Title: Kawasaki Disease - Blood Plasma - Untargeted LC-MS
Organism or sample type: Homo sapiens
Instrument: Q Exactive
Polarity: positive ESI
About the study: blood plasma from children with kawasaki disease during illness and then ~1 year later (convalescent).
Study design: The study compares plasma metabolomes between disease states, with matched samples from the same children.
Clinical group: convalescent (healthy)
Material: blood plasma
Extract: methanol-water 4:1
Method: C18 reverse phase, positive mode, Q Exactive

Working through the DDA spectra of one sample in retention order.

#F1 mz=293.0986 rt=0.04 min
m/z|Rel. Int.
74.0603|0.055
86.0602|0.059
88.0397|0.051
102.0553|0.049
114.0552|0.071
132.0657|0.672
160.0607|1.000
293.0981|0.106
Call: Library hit: EDTA; C10H16N2O8; [M+H]+; O=C(O)CN(CCN(CC(=O)O)CC(=O)O)CC(=O)O. Class: Organic acids and derivatives / Carboxylic acids and derivatives.
Peak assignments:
  293.0981 = C10H17N2O8+ (precursor)
  160.0607 = C6H10NO4+ from *CCN(CC(=O)O)CC(=O)O
  132.0657 = C5H10NO3+
  114.0552 = C5H8NO2+
  102.0553 = C4H8NO2+
  88.0397 = C3H6NO2+
  86.0602 = C4H8NO+
  74.0603 = C3H8NO+

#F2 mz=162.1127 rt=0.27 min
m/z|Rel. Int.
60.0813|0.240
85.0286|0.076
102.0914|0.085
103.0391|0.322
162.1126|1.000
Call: Ion formula C7H16NO3+; adduct and structure open. (p = 1.00).
Peak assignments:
  162.1126 = C7H16NO3+ (precursor)
  103.0391 = C4H7O3+ (loss of C3H9N)
  102.0914 = C5H12NO+ (loss of C2H4O2)
  85.0286 = C4H5O2+ (loss of C3H11NO)
  60.0813 = C3H10N+

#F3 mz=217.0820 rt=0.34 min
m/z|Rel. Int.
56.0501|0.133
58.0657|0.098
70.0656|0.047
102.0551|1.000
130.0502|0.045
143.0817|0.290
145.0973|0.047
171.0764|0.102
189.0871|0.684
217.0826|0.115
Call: Ion C8H13N2O5+, likely [M+H]+ of C8H12N2O5; structure open. Likely class: Carboxylic acids and derivatives. (p = 0.80).
Chance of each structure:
  2-[4-(carboxymethyl)-3-oxopiperazin-1-yl]acetic acid, O=C(O)CN1CCN(CC(=O)O)C(=O)C1 as [M+H]+ 29%
  Ethylenediaminetriacetic acid, O=C(O)CNCCN(CC(=O)O)CC(=O)O as [M+H-H2O]+ 18%
  not listed 53%
Peak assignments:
  217.0826 = C8H13N2O5+ (precursor)
  189.0871 = C7H13N2O4+ (loss of CO)
  171.0764 = C7H11N2O3+ (loss of CH2O2)
  145.0973 = C6H13N2O2+ (loss of C2O3)
  143.0817 = C6H11N2O2+ (loss of C2H2O3)
  130.0502 = C5H8NO3+ (loss of C3H5NO2)
  102.0551 = C4H8NO2+
  70.0656 = C4H8N+
  58.0657 = C3H8N+
  56.0501 = C3H6N+

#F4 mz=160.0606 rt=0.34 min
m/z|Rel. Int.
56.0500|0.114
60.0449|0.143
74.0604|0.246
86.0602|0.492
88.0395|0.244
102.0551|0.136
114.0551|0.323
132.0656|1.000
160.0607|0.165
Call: Ion formula C6H10NO4+; adduct and structure open. Likely class: Carboxylic acids and derivatives. (p = 1.00).
Peak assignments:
  160.0607 = C6H10NO4+ (precursor)
  132.0656 = C5H10NO3+ (loss of CO)
  114.0551 = C5H8NO2+ (loss of CH2O2)
  102.0551 = C4H8NO2+ (loss of C2H2O2)
  88.0395 = C3H6NO2+ (loss of C3H4O2)
  86.0602 = C4H8NO+ (loss of C2H2O3)
  74.0604 = C3H8NO+ (loss of C3H2O3)
  60.0449 = C2H6NO+
  56.0500 = C3H6N+

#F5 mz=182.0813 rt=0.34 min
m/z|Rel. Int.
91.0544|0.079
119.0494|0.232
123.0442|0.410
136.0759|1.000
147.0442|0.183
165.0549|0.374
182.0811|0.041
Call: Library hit: Tyrosine; C9H11NO3; [M+H]+; NC(Cc1ccc(O)cc1)C(=O)O. Class: Carboxylic acids and derivatives.
Peak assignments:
  182.0811 = C9H12NO3+ (precursor)
  165.0549 = C9H9O3+ (loss of NH3)
  147.0442 = C9H7O2+ (loss of H2O + NH3)
  136.0759 = C8H10NO+ (loss of CH2O2)
  123.0442 = C7H7O2+ (loss of C2H5NO)
  119.0494 = C8H7O+ (loss of CH5NO2)
  91.0544 = C7H7+ (loss of C2H5NO3)

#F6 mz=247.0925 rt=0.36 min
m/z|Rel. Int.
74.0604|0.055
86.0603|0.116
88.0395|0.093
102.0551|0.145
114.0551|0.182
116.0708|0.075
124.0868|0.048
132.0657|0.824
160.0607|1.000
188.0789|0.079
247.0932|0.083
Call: Ion formula C9H15N2O6+; adduct and structure open. Likely class: Carboxylic acids and derivatives. (p = 1.00).
Chance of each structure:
  O=C(O)CN(CO)CCN(CC(=O)O)CC(=O)O as [M+H-H2O]+ 17%
  C=[N+](CCN(CC(=O)O)CC(=O)O)CC(=O)O as [M]+ 6%
  not listed 77%
Peak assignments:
  247.0932 = C9H15N2O6+ (precursor)
  160.0607 = C6H10NO4+ (loss of C3H5NO2)
  132.0657 = C5H10NO3+
  116.0708 = C5H10NO2+
  114.0551 = C5H8NO2+
  102.0551 = C4H8NO2+
  88.0395 = C3H6NO2+
  86.0603 = C4H8NO+
  74.0604 = C3H8NO+

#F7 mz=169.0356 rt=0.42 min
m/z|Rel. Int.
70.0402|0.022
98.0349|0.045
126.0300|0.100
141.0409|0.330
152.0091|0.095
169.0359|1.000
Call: [M+H]+, C5H4N4O3, O=c1[nH]c(=O)c2[nH]c(=O)[nH]c2[nH]1, Uric acid [level 2]. Belongs to Organoheterocyclic compounds / Imidazopyrimidines.
Peak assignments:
  169.0359 = C5H5N4O3+ (precursor)
  141.0409 = C4H5N4O2+ (loss of CO)
  126.0300 = C4H4N3O2+ (loss of HNCO)
  98.0349 = C3H4N3O+ (loss of C2HNO2)

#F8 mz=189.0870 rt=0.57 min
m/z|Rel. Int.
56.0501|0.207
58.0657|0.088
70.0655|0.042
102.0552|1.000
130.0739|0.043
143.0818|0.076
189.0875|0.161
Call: Ion formula C7H13N2O4+; adduct and structure open. Likely class: Carboxylic acids and derivatives. Possibly formed in the source. (p = 1.00).
Peak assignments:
  189.0875 = C7H13N2O4+ (precursor)
  143.0818 = C6H11N2O2+ (loss of CH2O2)
  102.0552 = C4H8NO2+ (loss of C3H5NO2)
  70.0655 = C4H8N+
  58.0657 = C3H8N+
  56.0501 = C3H6N+

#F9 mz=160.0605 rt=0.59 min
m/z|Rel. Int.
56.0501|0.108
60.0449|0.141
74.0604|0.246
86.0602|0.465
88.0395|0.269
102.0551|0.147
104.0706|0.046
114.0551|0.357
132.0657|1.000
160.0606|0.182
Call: Ion formula C6H10NO4+; adduct and structure open. Likely class: Carboxylic acids and derivatives. Possibly formed in the source. (p = 1.00).
Peak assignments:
  160.0606 = C6H10NO4+ (precursor)
  132.0657 = C5H10NO3+ (loss of CO)
  114.0551 = C5H8NO2+ (loss of CH2O2)
  104.0706 = C4H10NO2+ (loss of C2O2)
  102.0551 = C4H8NO2+ (loss of C2H2O2)
  88.0395 = C3H6NO2+ (loss of C3H4O2)
  86.0602 = C4H8NO+ (loss of C2H2O3)
  74.0604 = C3H8NO+ (loss of C3H2O3)
  60.0449 = C2H6NO+
  56.0501 = C3H6N+

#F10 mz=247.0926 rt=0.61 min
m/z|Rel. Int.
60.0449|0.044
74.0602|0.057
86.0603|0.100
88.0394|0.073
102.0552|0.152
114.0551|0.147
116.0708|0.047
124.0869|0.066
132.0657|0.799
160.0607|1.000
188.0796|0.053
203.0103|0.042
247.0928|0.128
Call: Ion formula C9H15N2O6+; adduct and structure open. Likely class: Carboxylic acids and derivatives. (p = 1.00).
Chance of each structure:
  O=C(O)CN(CO)CCN(CC(=O)O)CC(=O)O as [M+H-H2O]+ 17%
  C=[N+](CCN(CC(=O)O)CC(=O)O)CC(=O)O as [M]+ 6%
  not listed 77%
Peak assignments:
  247.0928 = C9H15N2O6+ (precursor)
  160.0607 = C6H10NO4+ (loss of C3H5NO2)
  132.0657 = C5H10NO3+
  116.0708 = C5H10NO2+
  114.0551 = C5H8NO2+
  102.0552 = C4H8NO2+
  88.0394 = C3H6NO2+
  86.0603 = C4H8NO+
  74.0602 = C3H8NO+
  60.0449 = C2H6NO+

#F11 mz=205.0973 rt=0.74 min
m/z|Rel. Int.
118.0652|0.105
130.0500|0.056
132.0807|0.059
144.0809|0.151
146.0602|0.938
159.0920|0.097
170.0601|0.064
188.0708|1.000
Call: Level 2: Tryptophan | C11H12N2O2 | [M+H]+ | NC(Cc1c[nH]c2ccccc12)C(=O)O Alternative with the same formula: O=C(O)CNCc1c[nH]c2ccccc12. Class: Organoheterocyclic compounds / Indoles and derivatives.
Peak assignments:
  188.0708 = C11H10NO2+ (loss of NH3)
  170.0601 = C11H8NO+ (loss of H2O + NH3)
  159.0920 = C10H11N2+ (loss of CH2O2)
  146.0602 = C9H8NO+ (loss of C2H5NO)
  144.0809 = C10H10N+ (loss of CH3NO2)
  132.0807 = C9H10N+ (loss of C2H3NO2)
  118.0652 = C8H8N+ (loss of C3H5NO2)

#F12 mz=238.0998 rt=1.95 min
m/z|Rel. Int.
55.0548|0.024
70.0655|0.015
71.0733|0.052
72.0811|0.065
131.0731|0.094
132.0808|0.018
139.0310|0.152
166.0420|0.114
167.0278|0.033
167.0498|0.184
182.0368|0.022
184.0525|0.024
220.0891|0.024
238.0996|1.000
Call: Radafaxine, C13H18ClNO2, [M+H-H2O]+, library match (level 2). SMILES CC1NC(C)(C)COC1(O)c1cccc(Cl)c1. Compound class: Organoheterocyclic compounds / Oxazinanes.
Peak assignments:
  238.0996 = C13H17ClNO+ (precursor)
  220.0891 = C13H15ClN+ (loss of H2O)
  184.0525 = C9H11ClNO+ (loss of C4H6)
  182.0368 = C9H9ClNO+ (loss of C4H8)
  167.0498 = C9H10ClN+•
  166.0420 = C9H9ClN+ (loss of C4H8O)
  139.0310 = C8H8Cl+ (loss of C5H9NO)
  132.0808 = C9H10N+
  131.0731 = C9H9N+•
  72.0811 = C4H10N+
  70.0655 = C4H8N+
  55.0548 = C4H7+

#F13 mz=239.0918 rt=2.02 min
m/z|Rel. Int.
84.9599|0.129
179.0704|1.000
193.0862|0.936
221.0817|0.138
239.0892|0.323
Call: Ion C12H15O5+, likely [M+H]+ of C12H14O5; structure open. (p = 0.96).
Chance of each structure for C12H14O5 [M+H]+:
  3-carboxy-4-methyl-5-propylene-2-furanpropanoic acid, CC=Cc1oc(CCC(=O)O)c(C(=O)O)c1C 21%
  3,4-dimethyl-5-carboxyethyl-2-furanacrylic acid, Cc1c(C=CC(=O)O)oc(CCC(=O)O)c1C 4%
  not listed 75%
Peak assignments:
  239.0892 = C12H15O5+ (precursor)
  221.0817 = C12H13O4+ (loss of H2O)
  193.0862 = C11H13O3+ (loss of CH2O2)
  179.0704 = C10H11O3+ (loss of C2H4O2)

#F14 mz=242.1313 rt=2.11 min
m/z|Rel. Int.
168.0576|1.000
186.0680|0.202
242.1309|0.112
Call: C13H20ClNO, seen as [M+H]+. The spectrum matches threo-Dihydrobupropion, CC(NC(C)(C)C)C(O)c1cccc(Cl)c1 (MSI level 2). Class: Benzene and substituted derivatives.
Peak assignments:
  242.1309 = C13H21ClNO+ (precursor)
  186.0680 = C9H13ClNO+ from *NC(C)C(O)c1cccc(Cl)c1
  168.0576 = C9H11ClN+ (loss of C4H10O)

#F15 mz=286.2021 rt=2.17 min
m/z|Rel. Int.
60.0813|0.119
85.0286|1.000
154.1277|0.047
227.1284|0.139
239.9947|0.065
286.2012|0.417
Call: Lipid: CAR 8:1 (C15H27NO4, [M+H]+).
Peak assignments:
  286.2012 = C15H28NO4+ (precursor)
  227.1284 = C12H19O4+ (loss of C3H9N)
  85.0286 = C4H5O2+
  60.0813 = C3H10N+

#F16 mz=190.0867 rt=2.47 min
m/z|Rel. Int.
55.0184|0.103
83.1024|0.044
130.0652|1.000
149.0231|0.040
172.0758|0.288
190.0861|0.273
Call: Ion C11H12NO2+, likely [M+H]+ of C11H11NO2; structure open. Likely class: Indoles and derivatives. (p = 0.98).
Chance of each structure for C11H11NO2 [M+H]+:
  Indole-3-propionic acid, O=C(O)CCc1c[nH]c2ccccc12 44%
  not listed 56%
Peak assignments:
  190.0861 = C11H12NO2+ (precursor)
  172.0758 = C11H10NO+ (loss of H2O)
  130.0652 = C9H8N+ (loss of C2H4O2)
  55.0184 = C3H3O+

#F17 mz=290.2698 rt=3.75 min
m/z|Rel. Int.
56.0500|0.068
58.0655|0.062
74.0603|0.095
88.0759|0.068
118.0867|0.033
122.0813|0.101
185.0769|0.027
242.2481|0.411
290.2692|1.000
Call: Ion formula C16H36NO3+; adduct and structure open. Likely class: Organonitrogen compounds. (p = 0.99).
Peak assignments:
  290.2692 = C16H36NO3+ (precursor)
  242.2481 = C15H32NO+ (loss of CH4O2)
  122.0813 = C4H12NO3+
  118.0867 = C5H12NO2+
  88.0759 = C4H10NO+
  74.0603 = C3H8NO+
  58.0655 = C3H8N+
  56.0500 = C3H6N+

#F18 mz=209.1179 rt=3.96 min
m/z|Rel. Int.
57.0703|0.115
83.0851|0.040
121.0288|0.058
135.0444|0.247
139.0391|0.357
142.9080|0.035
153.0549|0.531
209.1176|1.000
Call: Ion formula C12H17O3+; adduct and structure open. (p = 1.00).
Peak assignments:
  209.1176 = C12H17O3+ (precursor)
  153.0549 = C8H9O3+ (loss of C4H8)
  139.0391 = C7H7O3+ (loss of C5H10)
  135.0444 = C8H7O2+ (loss of C4H10O)
  121.0288 = C7H5O2+ (loss of C5H12O)
  83.0851 = C6H11+
  57.0703 = C4H9+

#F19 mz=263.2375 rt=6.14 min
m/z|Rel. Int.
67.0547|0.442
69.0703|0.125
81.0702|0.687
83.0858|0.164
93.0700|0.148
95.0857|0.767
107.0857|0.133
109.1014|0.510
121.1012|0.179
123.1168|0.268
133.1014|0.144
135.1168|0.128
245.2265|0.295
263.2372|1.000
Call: Ion formula C18H31O+; adduct and structure open. Likely class: Fatty Acyls. (p = 1.00).
Peak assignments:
  263.2372 = C18H31O+ (precursor)
  245.2265 = C18H29+ (loss of H2O)
  135.1168 = C10H15+
  133.1014 = C10H13+
  123.1168 = C9H15+
  121.1012 = C9H13+
  109.1014 = C8H13+
  107.0857 = C8H11+
  95.0857 = C7H11+
  93.0700 = C7H9+
  83.0858 = C6H11+
  81.0702 = C6H9+
  69.0703 = C5H9+
  67.0547 = C5H7+

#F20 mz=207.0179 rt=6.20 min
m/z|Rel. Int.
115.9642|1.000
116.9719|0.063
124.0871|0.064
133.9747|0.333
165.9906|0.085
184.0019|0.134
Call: Not annotated.

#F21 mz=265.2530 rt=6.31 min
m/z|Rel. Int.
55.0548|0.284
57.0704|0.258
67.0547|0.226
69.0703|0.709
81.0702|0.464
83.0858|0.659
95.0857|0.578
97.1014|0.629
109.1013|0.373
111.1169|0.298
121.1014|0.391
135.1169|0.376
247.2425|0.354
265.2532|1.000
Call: Lipid FA 18:1 (C18H34O2, [M+H-H2O]+), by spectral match. Compound class: fatty acid.
Peak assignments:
  265.2532 = C18H33O+ (precursor)
  247.2425 = C18H31+ (loss of H2O)
  135.1169 = C10H15+
  121.1014 = C9H13+
  111.1169 = C8H15+
  109.1013 = C8H13+
  97.1014 = C7H13+
  95.0857 = C7H11+
  83.0858 = C6H11+
  81.0702 = C6H9+
  69.0703 = C5H9+
  67.0547 = C5H7+
  57.0704 = C4H9+
  55.0548 = C4H7+

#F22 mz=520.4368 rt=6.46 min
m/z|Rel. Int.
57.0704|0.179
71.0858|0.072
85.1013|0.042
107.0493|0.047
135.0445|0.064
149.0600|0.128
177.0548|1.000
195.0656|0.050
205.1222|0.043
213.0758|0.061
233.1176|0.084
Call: Ion C32H58NO4+, likely [M+NH4]+ of C32H54O4; structure open. (p = 0.97).
Peak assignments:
  233.1176 = C14H17O3+
  205.1222 = C13H17O2+
  195.0656 = C10H11O4+
  177.0548 = C10H9O3+
  149.0600 = C9H9O2+
  135.0445 = C8H7O2+
  107.0493 = C7H7O+
  85.1013 = C6H13+
  71.0858 = C5H11+
  57.0704 = C4H9+
